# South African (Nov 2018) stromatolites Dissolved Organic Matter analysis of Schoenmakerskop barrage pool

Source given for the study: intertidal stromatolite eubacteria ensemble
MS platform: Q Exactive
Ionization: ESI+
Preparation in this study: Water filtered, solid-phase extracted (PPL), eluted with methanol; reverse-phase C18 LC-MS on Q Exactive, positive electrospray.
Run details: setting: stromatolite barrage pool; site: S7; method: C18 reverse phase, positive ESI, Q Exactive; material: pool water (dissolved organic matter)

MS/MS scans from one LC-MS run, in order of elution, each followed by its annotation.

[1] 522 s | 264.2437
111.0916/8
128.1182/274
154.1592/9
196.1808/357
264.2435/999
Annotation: Likely formula C16H29N3 ([M+H]+, ion C16H30N3+).
Annotated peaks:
- 128.1182: C6H14N3+
- 196.1808: C11H22N3+ (C5H8 lost)
- 264.2435: C16H30N3+ (precursor)
Structure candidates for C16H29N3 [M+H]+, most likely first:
- 1,2,3-tris(3-methylbut-2-enyl)guanidine, CC(C)=CCN=C(NCC=C(C)C)NCC=C(C)C, p=0.21
- CC(C)=CCNC(=N)N(CC=C(C)C)CC=C(C)C (in silico), p=0.13
- not listed, p=0.66

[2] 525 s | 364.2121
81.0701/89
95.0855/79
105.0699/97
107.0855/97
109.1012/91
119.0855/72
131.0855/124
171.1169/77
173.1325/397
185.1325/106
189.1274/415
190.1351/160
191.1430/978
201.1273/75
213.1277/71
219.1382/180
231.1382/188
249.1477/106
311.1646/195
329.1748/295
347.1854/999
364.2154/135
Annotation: Likely formula C20H26O5 ([M+NH4]+, ion C20H30NO5+).
Annotated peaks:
- 81.0701: C6H9+
- 95.0855: C7H11+
- 105.0699: C8H9+
- 107.0855: C8H11+
- 109.1012: C8H13+
- 119.0855: C9H11+
- 131.0855: C10H11+
- 171.1169: C13H15+
- 173.1325: C13H17+
- 185.1325: C14H17+
- 189.1274: C13H17O+
- 190.1351: C13H18O+•
- 191.1430: C13H19O+
- 201.1273: C14H17O+
- 213.1277: C15H17O+
- 219.1382: C14H19O2+
- 231.1382: C15H19O2+
- 249.1477: C15H21O3+
- 311.1646: C20H23O3+ (2 H2O + NH3 lost)
- 329.1748: C20H25O4+ (H2O + NH3 lost)
- 347.1854: C20H27O5+ (NH3 lost)
- 364.2154: C20H30NO5+ (precursor)

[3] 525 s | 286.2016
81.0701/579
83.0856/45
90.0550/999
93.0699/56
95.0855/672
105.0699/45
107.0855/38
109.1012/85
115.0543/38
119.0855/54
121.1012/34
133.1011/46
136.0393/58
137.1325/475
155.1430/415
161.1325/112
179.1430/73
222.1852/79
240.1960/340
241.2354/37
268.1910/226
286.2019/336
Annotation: Ion formula C15H28NO4+; adduct and structure open. Likely class: Carboxylic acids and derivatives.
Annotated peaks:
- 81.0701: C6H9+
- 83.0856: C6H11+
- 90.0550: C3H8NO2+
- 93.0699: C7H9+
- 95.0855: C7H11+
- 105.0699: C8H9+
- 109.1012: C8H13+
- 119.0855: C9H11+
- 136.0393: C7H6NO2+
- 137.1325: C10H17+
- 155.1430: C10H19O+
- 161.1325: C12H17+
- 179.1430: C12H19O+
- 222.1852: C14H24NO+ (CH2O2 + H2O lost)
- 240.1960: C14H26NO2+ (CH2O2 lost)
- 268.1910: C15H26NO3+ (H2O lost)
- 286.2019: C15H28NO4+ (precursor)

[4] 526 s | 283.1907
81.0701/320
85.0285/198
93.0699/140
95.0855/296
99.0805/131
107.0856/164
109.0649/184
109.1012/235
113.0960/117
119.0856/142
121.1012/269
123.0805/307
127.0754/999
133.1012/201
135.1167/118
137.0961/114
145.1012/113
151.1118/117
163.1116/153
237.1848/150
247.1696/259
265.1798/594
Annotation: Likely formula C16H26O4 ([M+H]+, ion C16H27O4+).
Annotated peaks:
- 81.0701: C6H9+
- 85.0285: C4H5O2+
- 93.0699: C7H9+
- 95.0855: C7H11+
- 99.0805: C6H11O+
- 107.0856: C8H11+
- 109.0649: C7H9O+
- 109.1012: C8H13+
- 113.0960: C7H13O+
- 119.0856: C9H11+
- 127.0754: C7H11O2+
- 135.1167: C10H15+
- 137.0961: C9H13O+
- 151.1118: C10H15O+
- 163.1116: C11H15O+
- 237.1848: C15H25O2+ (CH2O2 lost)
- 247.1696: C16H23O2+ (2 H2O lost)
- 265.1798: C16H25O3+ (H2O lost)

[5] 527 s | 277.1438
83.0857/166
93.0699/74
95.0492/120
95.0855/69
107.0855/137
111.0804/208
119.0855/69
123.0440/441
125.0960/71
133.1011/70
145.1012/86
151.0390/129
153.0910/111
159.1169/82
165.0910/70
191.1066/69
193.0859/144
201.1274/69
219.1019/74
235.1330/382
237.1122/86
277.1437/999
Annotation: Ion formula C16H21O4+; adduct and structure open.
Annotated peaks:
- 83.0857: C6H11+
- 93.0699: C7H9+
- 95.0492: C6H7O+
- 95.0855: C7H11+
- 107.0855: C8H11+
- 111.0804: C7H11O+
- 119.0855: C9H11+
- 123.0440: C7H7O2+
- 125.0960: C8H13O+
- 151.0390: C8H7O3+
- 153.0910: C9H13O2+
- 159.1169: C12H15+
- 165.0910: C10H13O2+
- 191.1066: C12H15O2+ (C4H6O2 lost)
- 193.0859: C11H13O3+ (C5H8O lost)
- 201.1274: C14H17O+ (C2H4O3 lost)
- 219.1019: C13H15O3+ (C3H6O lost)
- 235.1330: C14H19O3+ (C2H2O lost)
- 237.1122: C13H17O4+ (C3H4 lost)
- 277.1437: C16H21O4+ (precursor)

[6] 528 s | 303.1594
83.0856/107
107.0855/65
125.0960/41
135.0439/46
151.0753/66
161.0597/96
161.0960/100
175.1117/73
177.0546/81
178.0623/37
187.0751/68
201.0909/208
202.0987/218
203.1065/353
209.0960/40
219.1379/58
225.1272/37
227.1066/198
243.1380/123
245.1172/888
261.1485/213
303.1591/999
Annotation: Ion formula C18H23O4+; adduct and structure open.
Annotated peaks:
- 83.0856: C6H11+
- 107.0855: C8H11+
- 125.0960: C8H13O+
- 135.0439: C8H7O2+
- 151.0753: C9H11O2+
- 161.0597: C10H9O2+
- 161.0960: C11H13O+
- 175.1117: C12H15O+
- 177.0546: C10H9O3+
- 187.0751: C12H11O2+
- 201.0909: C13H13O2+
- 202.0987: C13H14O2+•
- 203.1065: C13H15O2+
- 209.0960: C15H13O+ (C3H10O3 lost)
- 219.1379: C14H19O2+ (C4H4O2 lost)
- 225.1272: C16H17O+ (C2H6O3 lost)
- 227.1066: C15H15O2+ (C3H8O2 lost)
- 243.1380: C16H19O2+ (C2H4O2 lost)
- 245.1172: C15H17O3+ (C3H6O lost)
- 261.1485: C16H21O3+ (C2H2O lost)
- 303.1591: C18H23O4+ (precursor)

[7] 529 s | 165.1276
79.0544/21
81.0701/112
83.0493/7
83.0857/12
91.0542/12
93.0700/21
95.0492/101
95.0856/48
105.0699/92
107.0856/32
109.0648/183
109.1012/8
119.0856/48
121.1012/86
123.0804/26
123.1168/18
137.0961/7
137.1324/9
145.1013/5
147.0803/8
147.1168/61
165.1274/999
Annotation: Ion formula C11H17O+; adduct and structure open.
Annotated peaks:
- 79.0544: C6H7+ (C5H10O lost)
- 81.0701: C6H9+ (C5H8O lost)
- 83.0857: C6H11+ (C5H6O lost)
- 91.0542: C7H7+ (C4H10O lost)
- 93.0700: C7H9+ (C4H8O lost)
- 95.0492: C6H7O+ (C5H10 lost)
- 95.0856: C7H11+ (C4H6O lost)
- 105.0699: C8H9+ (C3H8O lost)
- 107.0856: C8H11+ (C3H6O lost)
- 109.0648: C7H9O+ (C4H8 lost)
- 109.1012: C8H13+ (C3H4O lost)
- 119.0856: C9H11+ (C2H6O lost)
- 123.1168: C9H15+ (C2H2O lost)
- 137.1324: C10H17+ (CO lost)
- 147.1168: C11H15+ (H2O lost)
- 165.1274: C11H17O+ (precursor)

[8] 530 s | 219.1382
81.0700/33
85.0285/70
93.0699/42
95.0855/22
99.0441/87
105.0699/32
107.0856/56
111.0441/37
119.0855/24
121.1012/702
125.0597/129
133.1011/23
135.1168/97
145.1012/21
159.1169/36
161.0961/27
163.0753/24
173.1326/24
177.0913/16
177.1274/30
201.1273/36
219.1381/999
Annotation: Ion formula C14H19O2+; adduct and structure open. May be an in-source fragment.
Annotated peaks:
- 81.0700: C6H9+
- 85.0285: C4H5O2+
- 93.0699: C7H9+
- 99.0441: C5H7O2+
- 105.0699: C8H9+
- 107.0856: C8H11+
- 111.0441: C6H7O2+
- 125.0597: C7H9O2+ (C7H10 lost)
- 135.1168: C10H15+ (C4H4O2 lost)
- 159.1169: C12H15+ (C2H4O2 lost)
- 177.1274: C12H17O+ (C2H2O lost)
- 201.1273: C14H17O+ (H2O lost)
- 219.1381: C14H19O2+ (precursor)

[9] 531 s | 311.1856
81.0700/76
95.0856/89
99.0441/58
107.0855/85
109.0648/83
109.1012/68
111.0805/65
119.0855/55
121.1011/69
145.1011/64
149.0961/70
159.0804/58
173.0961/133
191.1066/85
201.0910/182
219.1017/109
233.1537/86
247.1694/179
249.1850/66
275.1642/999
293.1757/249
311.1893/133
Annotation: Ion formula C17H27O5+; adduct and structure open.
Annotated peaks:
- 81.0700: C6H9+
- 95.0856: C7H11+
- 99.0441: C5H7O2+
- 107.0855: C8H11+
- 109.0648: C7H9O+
- 109.1012: C8H13+
- 111.0805: C7H11O+
- 119.0855: C9H11+
- 149.0961: C10H13O+
- 159.0804: C11H11O+
- 191.1066: C12H15O2+
- 233.1537: C15H21O2+ (C2H6O3 lost)
- 247.1694: C16H23O2+ (CH2O2 + H2O lost)
- 249.1850: C16H25O2+ (CH2O3 lost)
- 275.1642: C17H23O3+ (2 H2O lost)
- 293.1757: C17H25O4+ (H2O lost)

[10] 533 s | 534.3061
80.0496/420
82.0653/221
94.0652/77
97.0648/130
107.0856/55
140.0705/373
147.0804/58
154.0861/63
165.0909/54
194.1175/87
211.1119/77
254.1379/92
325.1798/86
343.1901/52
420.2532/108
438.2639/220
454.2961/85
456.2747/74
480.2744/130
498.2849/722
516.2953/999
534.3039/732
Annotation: Likely formula C29H43NO8 ([M+H]+, ion C29H44NO8+).
Annotated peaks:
- 80.0496: C5H6N+
- 82.0653: C5H8N+
- 94.0652: C6H8N+
- 97.0648: C6H9O+
- 107.0856: C8H11+
- 140.0705: C7H10NO2+
- 147.0804: C10H11O+
- 154.0861: C8H12NO2+
- 165.0909: C10H13O2+
- 194.1175: C11H16NO2+
- 211.1119: C15H15O+
- 254.1379: C13H20NO4+
- 325.1798: C21H25O3+
- 343.1901: C21H27O4+
- 420.2532: C27H34NO3+
- 438.2639: C27H36NO4+ (C2H8O4 lost)
- 454.2961: C28H40NO4+ (CH4O4 lost)
- 456.2747: C27H38NO5+ (C2H6O3 lost)
- 480.2744: C29H38NO5+ (3 H2O lost)
- 498.2849: C29H40NO6+ (2 H2O lost)
- 516.2953: C29H42NO7+ (H2O lost)
- 534.3039: C29H44NO8+ (precursor)

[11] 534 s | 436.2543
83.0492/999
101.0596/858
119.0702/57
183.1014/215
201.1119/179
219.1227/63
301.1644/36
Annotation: Likely formula C20H34O9 ([M+NH4]+, ion C20H38NO9+).
Annotated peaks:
- 83.0492: C5H7O+
- 101.0596: C5H9O2+
- 119.0702: C5H11O3+
- 183.1014: C10H15O3+
- 201.1119: C10H17O4+
- 219.1227: C10H19O5+

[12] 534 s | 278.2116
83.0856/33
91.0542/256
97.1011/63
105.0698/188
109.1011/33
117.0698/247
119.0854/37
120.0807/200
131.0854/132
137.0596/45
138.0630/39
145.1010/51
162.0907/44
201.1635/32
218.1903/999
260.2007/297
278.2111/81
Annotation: Likely formula C17H27NO2 ([M+H]+, ion C17H28NO2+).
Annotated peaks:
- 91.0542: C7H7+
- 97.1011: C7H13+
- 105.0698: C8H9+
- 117.0698: C9H9+
- 120.0807: C8H10N+
- 131.0854: C10H11+
- 137.0596: C8H9O2+
- 162.0907: C10H12NO+
- 218.1903: C15H24N+ (C2H4O2 lost)
- 260.2007: C17H26NO+ (H2O lost)
- 278.2111: C17H28NO2+ (precursor)
Structure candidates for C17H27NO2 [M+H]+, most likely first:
- CCCCCCC(O)C(Cc1ccccc1)NC(C)=O (in silico), p=0.12
- not listed, p=0.88

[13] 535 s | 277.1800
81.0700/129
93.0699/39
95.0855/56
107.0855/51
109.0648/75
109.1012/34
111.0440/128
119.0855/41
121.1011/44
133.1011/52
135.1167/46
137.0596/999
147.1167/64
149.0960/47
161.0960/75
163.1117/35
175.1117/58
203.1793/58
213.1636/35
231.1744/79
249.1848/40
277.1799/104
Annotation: Ion formula C17H25O3+; adduct and structure open.
Annotated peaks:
- 81.0700: C6H9+
- 95.0855: C7H11+
- 107.0855: C8H11+
- 109.0648: C7H9O+
- 111.0440: C6H7O2+
- 119.0855: C9H11+
- 135.1167: C10H15+
- 137.0596: C8H9O2+
- 147.1167: C11H15+
- 149.0960: C10H13O+
- 161.0960: C11H13O+
- 175.1117: C12H15O+
- 203.1793: C15H23+ (C2H2O3 lost)
- 231.1744: C16H23O+ (CH2O2 lost)
- 249.1848: C16H25O2+ (CO lost)
- 277.1799: C17H25O3+ (precursor)

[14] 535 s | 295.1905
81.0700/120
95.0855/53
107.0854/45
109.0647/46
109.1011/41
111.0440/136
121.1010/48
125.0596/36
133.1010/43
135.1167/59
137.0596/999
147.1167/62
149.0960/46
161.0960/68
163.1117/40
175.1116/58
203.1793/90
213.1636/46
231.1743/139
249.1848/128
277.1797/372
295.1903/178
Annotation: Likely formula C17H26O4 ([M+H]+, ion C17H27O4+).
Annotated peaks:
- 81.0700: C6H9+
- 95.0855: C7H11+
- 107.0854: C8H11+
- 109.0647: C7H9O+
- 109.1011: C8H13+
- 111.0440: C6H7O2+
- 135.1167: C10H15+
- 137.0596: C8H9O2+
- 147.1167: C11H15+
- 149.0960: C10H13O+
- 161.0960: C11H13O+
- 163.1117: C11H15O+
- 175.1116: C12H15O+
- 203.1793: C15H23+ (C2H4O4 lost)
- 213.1636: C16H21+ (CH6O4 lost)
- 231.1743: C16H23O+ (CH2O2 + H2O lost)
- 249.1848: C16H25O2+ (CH2O2 lost)
- 277.1797: C17H25O3+ (H2O lost)
- 295.1903: C17H27O4+ (precursor)

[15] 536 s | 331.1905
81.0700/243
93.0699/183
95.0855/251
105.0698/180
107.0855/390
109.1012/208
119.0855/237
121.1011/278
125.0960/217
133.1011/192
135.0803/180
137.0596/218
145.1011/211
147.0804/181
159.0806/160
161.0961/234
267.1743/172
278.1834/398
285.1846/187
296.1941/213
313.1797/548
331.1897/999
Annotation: Ion formula C20H27O4+; adduct and structure open.
Annotated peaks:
- 81.0700: C6H9+
- 93.0699: C7H9+
- 95.0855: C7H11+
- 105.0698: C8H9+
- 107.0855: C8H11+
- 109.1012: C8H13+
- 119.0855: C9H11+
- 125.0960: C8H13O+
- 137.0596: C8H9O2+
- 147.0804: C10H11O+
- 159.0806: C11H11O+
- 161.0961: C11H13O+
- 267.1743: C19H23O+ (CH2O2 + H2O lost)
- 285.1846: C19H25O2+ (CH2O2 lost)
- 313.1797: C20H25O3+ (H2O lost)
- 331.1897: C20H27O4+ (precursor)

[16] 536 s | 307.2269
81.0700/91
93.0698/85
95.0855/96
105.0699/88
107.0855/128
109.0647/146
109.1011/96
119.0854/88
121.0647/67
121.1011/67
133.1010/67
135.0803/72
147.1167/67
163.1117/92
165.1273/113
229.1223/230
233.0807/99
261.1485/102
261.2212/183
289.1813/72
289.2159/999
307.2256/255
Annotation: Ion formula C19H31O3+; adduct and structure open.
Annotated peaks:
- 81.0700: C6H9+
- 93.0698: C7H9+
- 95.0855: C7H11+
- 105.0699: C8H9+
- 107.0855: C8H11+
- 109.0647: C7H9O+
- 109.1011: C8H13+
- 119.0854: C9H11+
- 121.0647: C8H9O+
- 147.1167: C11H15+
- 163.1117: C11H15O+
- 165.1273: C11H17O+
- 261.2212: C18H29O+ (CH2O2 lost)
- 289.2159: C19H29O2+ (H2O lost)
- 307.2256: C19H31O3+ (precursor)

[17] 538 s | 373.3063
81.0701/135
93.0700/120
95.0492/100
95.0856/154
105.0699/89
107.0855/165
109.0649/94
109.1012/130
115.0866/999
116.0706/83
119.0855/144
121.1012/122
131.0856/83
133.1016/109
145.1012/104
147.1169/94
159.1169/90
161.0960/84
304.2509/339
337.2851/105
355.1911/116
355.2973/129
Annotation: Tentative composition C20H41N2O4+.
Annotated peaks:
- 81.0701: C6H9+
- 93.0700: C7H9+
- 95.0492: C6H7O+
- 95.0856: C7H11+
- 105.0699: C8H9+
- 107.0855: C8H11+
- 109.0649: C7H9O+
- 109.1012: C8H13+
- 115.0866: C5H11N2O+
- 116.0706: C5H10NO2+
- 119.0855: C9H11+
- 131.0856: C10H11+
- 147.1169: C11H15+
- 159.1169: C12H15+
- 161.0960: C11H13O+
- 304.2509: C19H32N2O+•
- 337.2851: C20H37N2O2+ (2 H2O lost)

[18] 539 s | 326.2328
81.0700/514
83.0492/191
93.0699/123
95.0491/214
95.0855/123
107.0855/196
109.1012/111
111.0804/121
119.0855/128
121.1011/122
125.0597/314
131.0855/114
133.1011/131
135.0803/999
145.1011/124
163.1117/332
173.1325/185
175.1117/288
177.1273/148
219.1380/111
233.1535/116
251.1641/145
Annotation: Ion formula C18H32NO4+; adduct and structure open.
Annotated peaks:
- 81.0700: C6H9+
- 83.0492: C5H7O+
- 93.0699: C7H9+
- 95.0491: C6H7O+
- 95.0855: C7H11+
- 107.0855: C8H11+
- 109.1012: C8H13+
- 111.0804: C7H11O+
- 119.0855: C9H11+
- 125.0597: C7H9O2+
- 131.0855: C10H11+
- 163.1117: C11H15O+
- 173.1325: C13H17+
- 175.1117: C12H15O+
- 177.1273: C12H17O+
- 233.1535: C15H21O2+ (C3H11NO2 lost)
- 251.1641: C15H23O3+ (C3H9NO lost)

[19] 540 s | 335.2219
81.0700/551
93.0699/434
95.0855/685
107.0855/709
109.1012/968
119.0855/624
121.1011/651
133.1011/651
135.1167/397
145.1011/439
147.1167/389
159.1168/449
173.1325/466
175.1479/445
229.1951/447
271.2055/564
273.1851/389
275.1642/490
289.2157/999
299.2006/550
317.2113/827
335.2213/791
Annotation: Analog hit: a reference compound | CC1CCC2(CO)C(C(=O)O)=CCCC2C1(C)CCC(CO)CCO | [M+H-2H2O]+ | delta +15.9949 | +O. That gives C20H31O4+. The formula is firmer than the structure.
Annotated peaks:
- 81.0700: C6H9+
- 93.0699: C7H9+
- 95.0855: C7H11+
- 107.0855: C8H11+
- 109.1012: C8H13+
- 119.0855: C9H11+
- 135.1167: C10H15+
- 147.1167: C11H15+
- 159.1168: C12H15+
- 173.1325: C13H17+
- 175.1479: C13H19+
- 229.1951: C17H25+
- 271.2055: C19H27O+ (CH2O2 + H2O lost)
- 289.2157: C19H29O2+ (CH2O2 lost)
- 299.2006: C20H27O2+ (2 H2O lost)
- 317.2113: C20H29O3+ (H2O lost)
- 335.2213: C20H31O4+ (precursor)

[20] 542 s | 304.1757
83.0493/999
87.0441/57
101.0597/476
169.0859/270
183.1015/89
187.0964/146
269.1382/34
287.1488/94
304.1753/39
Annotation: Ion formula C14H26NO6+; adduct and structure open.
Annotated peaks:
- 83.0493: C5H7O+
- 87.0441: C4H7O2+
- 101.0597: C5H9O2+
- 169.0859: C9H13O3+
- 183.1015: C10H15O3+
- 187.0964: C9H15O4+
- 287.1488: C14H23O6+ (NH3 lost)
- 304.1753: C14H26NO6+ (precursor)

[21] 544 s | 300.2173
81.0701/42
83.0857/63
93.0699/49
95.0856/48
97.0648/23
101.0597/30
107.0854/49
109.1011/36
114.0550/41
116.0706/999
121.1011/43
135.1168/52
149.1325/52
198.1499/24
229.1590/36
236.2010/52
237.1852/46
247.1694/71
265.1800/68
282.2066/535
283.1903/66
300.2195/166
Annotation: Likely formula C16H29NO4 ([M+H]+, ion C16H30NO4+). Likely class: Carboxylic acids and derivatives.
Annotated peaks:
- 81.0701: C6H9+
- 83.0857: C6H11+
- 93.0699: C7H9+
- 95.0856: C7H11+
- 107.0854: C8H11+
- 114.0550: C5H8NO2+
- 116.0706: C5H10NO2+
- 135.1168: C10H15+
- 149.1325: C11H17+
- 236.2010: C15H26NO+ (CH2O2 + H2O lost)
- 237.1852: C15H25O2+ (CH5NO2 lost)
- 247.1694: C16H23O2+ (2 H2O + NH3 lost)
- 265.1800: C16H25O3+ (H2O + NH3 lost)
- 282.2066: C16H28NO3+ (H2O lost)
- 283.1903: C16H27O4+ (NH3 lost)
- 300.2195: C16H30NO4+ (precursor)
Structure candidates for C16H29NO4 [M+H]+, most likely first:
- 3-hydroxyundecanoyl proline, CCCCCCCCC(O)CC(=O)N1CCCC1C(=O)O (in silico), p=0.09
- not listed, p=0.91

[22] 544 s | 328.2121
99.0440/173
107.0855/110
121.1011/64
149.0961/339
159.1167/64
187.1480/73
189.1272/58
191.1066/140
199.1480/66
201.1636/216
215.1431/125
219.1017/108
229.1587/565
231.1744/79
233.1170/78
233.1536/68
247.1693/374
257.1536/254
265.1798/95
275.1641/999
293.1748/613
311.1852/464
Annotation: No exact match. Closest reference: Isolactarorufin, CC1(C)CC2C(C1)C(C)(O)C13CC1(COC3=O)C2O ([M+NH4]+ 284.1856), shifted by +44.0262 (+C2H4O). So [M+NH4]+ of C17H26O5. The scaffold is a hypothesis.
Annotated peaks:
- 99.0440: C5H7O2+
- 107.0855: C8H11+
- 149.0961: C10H13O+
- 159.1167: C12H15+
- 215.1431: C15H19O+
- 229.1587: C16H21O+ (CH9NO4 lost)
- 233.1536: C15H21O2+ (C2H9NO3 lost)
- 247.1693: C16H23O2+ (CH7NO3 lost)
- 257.1536: C17H21O2+ (H9NO3 lost)
- 265.1798: C16H25O3+ (CH5NO2 lost)
- 275.1641: C17H23O3+ (2 H2O + NH3 lost)
- 293.1748: C17H25O4+ (H2O + NH3 lost)
- 311.1852: C17H27O5+ (NH3 lost)

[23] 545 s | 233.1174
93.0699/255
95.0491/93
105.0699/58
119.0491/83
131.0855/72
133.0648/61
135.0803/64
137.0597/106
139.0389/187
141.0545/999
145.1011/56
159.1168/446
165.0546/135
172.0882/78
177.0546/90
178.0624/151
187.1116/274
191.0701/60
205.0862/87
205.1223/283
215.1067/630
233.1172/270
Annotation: Ion formula C14H17O3+; adduct and structure open.
Annotated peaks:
- 93.0699: C7H9+
- 95.0491: C6H7O+
- 105.0699: C8H9+
- 119.0491: C8H7O+
- 131.0855: C10H11+
- 133.0648: C9H9O+
- 137.0597: C8H9O2+ (C6H8O lost)
- 139.0389: C7H7O3+ (C7H10 lost)
- 141.0545: C7H9O3+ (C7H8 lost)
- 159.1168: C12H15+ (C2H2O3 lost)
- 165.0546: C9H9O3+ (C5H8 lost)
- 177.0546: C10H9O3+ (C4H8 lost)
- 178.0624: C10H10O3+•
- 187.1116: C13H15O+ (CH2O2 lost)
- 191.0701: C11H11O3+ (C3H6 lost)
- 205.0862: C12H13O3+ (C2H4 lost)
- 205.1223: C13H17O2+ (CO lost)
- 215.1067: C14H15O2+ (H2O lost)
- 233.1172: C14H17O3+ (precursor)

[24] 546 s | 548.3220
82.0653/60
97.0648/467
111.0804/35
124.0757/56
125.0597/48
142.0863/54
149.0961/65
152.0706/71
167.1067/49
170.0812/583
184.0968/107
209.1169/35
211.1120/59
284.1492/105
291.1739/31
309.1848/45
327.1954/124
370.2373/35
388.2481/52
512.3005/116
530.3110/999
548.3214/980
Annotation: Ion formula C30H46NO8+; adduct and structure open.
Annotated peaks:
- 82.0653: C5H8N+
- 97.0648: C6H9O+
- 124.0757: C7H10NO+
- 125.0597: C7H9O2+
- 142.0863: C7H12NO2+
- 149.0961: C10H13O+
- 152.0706: C8H10NO2+
- 167.1067: C10H15O2+
- 170.0812: C8H12NO3+
- 184.0968: C9H14NO3+
- 211.1120: C15H15O+
- 284.1492: C14H22NO5+
- 309.1848: C21H25O2+
- 327.1954: C21H27O3+
- 388.2481: C23H34NO4+
- 512.3005: C30H42NO6+ (2 H2O lost)
- 530.3110: C30H44NO7+ (H2O lost)
- 548.3214: C30H46NO8+ (precursor)

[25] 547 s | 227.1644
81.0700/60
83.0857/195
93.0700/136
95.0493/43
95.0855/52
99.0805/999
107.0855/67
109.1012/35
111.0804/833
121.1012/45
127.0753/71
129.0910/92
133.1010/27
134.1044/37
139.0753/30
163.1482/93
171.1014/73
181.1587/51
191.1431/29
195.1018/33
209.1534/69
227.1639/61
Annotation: Ion formula C13H23O3+; adduct and structure open.
Annotated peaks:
- 81.0700: C6H9+
- 83.0857: C6H11+
- 93.0700: C7H9+
- 95.0493: C6H7O+
- 95.0855: C7H11+
- 99.0805: C6H11O+
- 107.0855: C8H11+
- 111.0804: C7H11O+
- 127.0753: C7H11O2+
- 129.0910: C7H13O2+ (C6H10O lost)
- 163.1482: C12H19+ (CH2O2 + H2O lost)
- 171.1014: C9H15O3+ (C4H8 lost)
- 181.1587: C12H21O+ (CH2O2 lost)
- 209.1534: C13H21O2+ (H2O lost)
- 227.1639: C13H23O3+ (precursor)
